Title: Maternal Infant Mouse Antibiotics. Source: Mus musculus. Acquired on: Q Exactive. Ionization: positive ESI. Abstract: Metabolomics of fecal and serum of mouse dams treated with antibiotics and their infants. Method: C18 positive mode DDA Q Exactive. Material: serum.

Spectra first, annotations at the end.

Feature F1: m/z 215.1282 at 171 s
peak_list = [(55.0548, 229, "C4H7+"), (69.0703, 133, "C5H9+"), (83.0857, 999, "C6H11+"), (84.0890, 61), (111.0805, 462, "C7H11O+"), (129.0911, 89, "C7H13O2+ loss of C4H6O2"), (139.0755, 116, "C8H11O2+ loss of C3H8O2"), (157.0861, 301, "C8H13O3+ loss of C3H6O"), (175.0966, 289, "C8H15O4+ loss of C3H4"), (215.1280, 521, "precursor")]
Feature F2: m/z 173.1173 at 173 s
peak_list = [(67.0546, 170, "C5H7+"), (69.0703, 44, "C5H9+"), (81.0701, 48, "C6H9+ loss of C3H8O3"), (83.0857, 56, "C6H11+ loss of C3H6O3"), (95.0856, 120, "C7H11+ loss of C2H6O3"), (100.1122, 53), (109.1013, 999, "C8H13+ loss of CH2O2 + H2O"), (110.1047, 109), (128.1435, 43), (137.0960, 76, "C9H13O+ loss of 2 H2O")]
Feature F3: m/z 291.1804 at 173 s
peak_list = [(81.0700, 110, "C6H9+"), (95.0856, 169, "C7H11+"), (123.0805, 999, "C8H11O+"), (141.0911, 183, "C8H13O2+"), (151.0755, 946, "C9H11O2+"), (152.0788, 95), (169.0860, 766), (187.0966, 865, "C9H15O4+"), (188.0999, 98), (255.1593, 110, "C14H23O4+ loss of 2 H2O")]
Feature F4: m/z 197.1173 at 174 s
peak_list = [(58.0656, 523), (83.0493, 754, "C5H7O+"), (95.0857, 451, "C7H11+"), (111.0442, 970, "C6H7O2+ loss of C5H10O"), (133.1013, 999, "C10H13+ loss of CH2O2 + H2O"), (135.0806, 657, "C9H11O+ loss of C2H6O2"), (137.0963, 556, "C9H13O+ loss of C2H4O2"), (151.1119, 517, "C10H15O+ loss of CH2O2"), (179.1067, 962, "C11H15O2+ loss of H2O"), (197.1171, 519, "precursor")]
Feature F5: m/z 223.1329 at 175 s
peak_list = [(58.0656, 193), (93.0700, 254, "C7H9+"), (119.0492, 118, "C8H7O+"), (121.0649, 159, "C8H9O+"), (121.1012, 150, "C9H13+"), (163.1119, 999, "C11H15O+ loss of C2H4O2"), (164.1153, 112), (165.0548, 259, "C9H9O3+ loss of C4H10"), (181.1225, 422, "C11H17O2+ loss of C2H2O"), (205.1225, 581, "C13H17O2+ loss of H2O")]
Feature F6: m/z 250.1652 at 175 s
peak_list = [(83.0857, 168, "C6H11+"), (101.0598, 242, "C5H9O2+"), (111.0442, 322, "C6H7O2+"), (111.0806, 101, "C7H11O+"), (129.0547, 321, "C6H9O3+"), (147.0653, 213, "C6H11O4+"), (157.0861, 131, "C8H13O3+ loss of C3H11NO2"), (175.0967, 200, "C8H15O4+ loss of C3H9NO"), (215.1281, 999, "C11H19O4+ loss of H2O + NH3"), (216.1315, 132)]
Feature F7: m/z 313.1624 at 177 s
peak_list = [(74.0967, 15), (86.0964, 15), (105.0336, 143, "C7H5O+"), (126.1278, 40), (149.0600, 994, "C9H9O2+"), (152.9008, 15), (219.2670, 14), (245.0696, 28), (304.9626, 15), (313.1624, 999, "precursor")]
Feature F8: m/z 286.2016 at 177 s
peak_list = [(58.0657, 55, "C3H8N+"), (60.0813, 113, "C3H10N+"), (85.0286, 999, "C4H5O2+"), (86.0319, 37), (97.1014, 39), (219.0971, 50), (223.1336, 38), (227.1279, 126, "C12H19O4+ loss of C3H9N"), (251.1277, 57), (286.2014, 412, "precursor")]
Feature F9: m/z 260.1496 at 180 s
peak_list = [(90.9767, 112), (93.0700, 122, "C7H9+"), (95.0857, 80, "C7H11+"), (97.0650, 442, "C6H9O+"), (111.0442, 148, "C6H7O2+"), (121.0646, 86, "C8H9O+"), (129.0549, 111, "C6H9O3+"), (139.0755, 999, "C8H11O2+"), (157.0498, 82, "C7H9O4+"), (157.0861, 459, "C8H13O3+")]
Feature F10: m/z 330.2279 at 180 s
peak_list = [(58.0657, 61, "C3H8N+"), (60.0813, 79, "C3H10N+"), (67.0547, 137, "C5H7+"), (85.0286, 76, "C4H5O2+"), (105.0336, 59, "C7H5O+"), (109.1013, 694, "C8H13+"), (110.1046, 54), (127.1119, 264, "C8H15O+"), (149.0599, 999, "C9H9O2+"), (330.2279, 501, "precursor")]
Feature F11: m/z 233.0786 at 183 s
peak_list = [(73.0287, 161, "C3H5O2+"), (95.0856, 134, "C7H11+"), (97.0649, 839, "C6H9O+"), (99.0442, 255, "C5H7O2+"), (101.0599, 156, "C5H9O2+"), (111.0442, 166, "C6H7O2+"), (123.0806, 157, "C8H11O+"), (144.1385, 177), (217.1077, 287), (233.0787, 999, "precursor")]
Feature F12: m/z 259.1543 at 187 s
peak_list = [(81.0701, 127, "C6H9+"), (109.0649, 214, "C7H9O+"), (111.0441, 123, "C6H7O2+"), (127.0755, 138, "C7H11O2+"), (137.0599, 999, "C8H9O2+"), (138.0633, 81), (155.0704, 456, "C8H11O3+"), (173.0810, 699, "C8H13O4+ loss of C5H10O"), (174.0845, 68), (241.1438, 199, "C13H21O4+ loss of H2O")]

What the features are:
F1 (215.1282): Composition C11H19O4+; not identified further.
F2 (173.1173): C9H17O3+; most likely C9H16O3 as [M+H]+. No structure assigned.
F3 (291.1804): C14H27O6+; most likely C14H26O6 as [M+H]+. No structure assigned.
F4 (197.1173): Composition C11H17O3+; not identified further.
F5 (223.1329): Composition C13H19O3+; not identified further.
F6 (250.1652): Composition C11H24NO5+; not identified further. Class: Hydroxy acids and derivatives.
F7 (313.1624): C14H26NaO6+; most likely C14H26O6 as [M+Na]+. No structure assigned. This ion alone may not settle the call.
F8 (286.2016): [M+H]+ of CAR 8:1, C15H27NO4 (rule-based lipid annotation).
F9 (260.1496): Composition C12H22NO5+; not identified further.
F10 (330.2279): Ion formula probably C17H32NO5+.
F11 (233.0786): C11H14NaO4+; most likely C11H14O4 as [M+Na]+. No structure assigned. Class: Benzene and substituted derivatives. This ion alone may not settle the call.
F12 (259.1543): C13H23O5+; most likely C13H22O5 as [M+H]+. No structure assigned.
